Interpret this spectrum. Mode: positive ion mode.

{"SpectrumId": "S1", "ParentMz": 972.8925, "PrecursorCharge": "1+", "mz": [601.520,673.648,675.659,699.733,671.621,603.540,955.831,891.504,657.676,411.501,617.818], "intensity": [100.0,60.5,35.4,13.5,12.7,11.4,11.4,7.8,6.0,5.5,4.0], "assignment": ["C39H69O4+","C45H85O3+","C45H87O3+","C49H95O+","C41H83O6+","C39H71O4+","","","","",""]}
Best ion formula, uncertain: C62H118NO6+. RT 29.5 min.

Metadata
Organism: Mus musculus
Instrument: LTQ-FT Thermo Scientific
Run details: treatment: fasted, normal chow diet; genotype: wild type; method: TG positive mode LC-MS, LTQ ion trap; material: hepatocyte lipid droplets
Data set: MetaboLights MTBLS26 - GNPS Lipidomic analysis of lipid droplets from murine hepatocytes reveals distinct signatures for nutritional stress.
Keywords: murine
Repository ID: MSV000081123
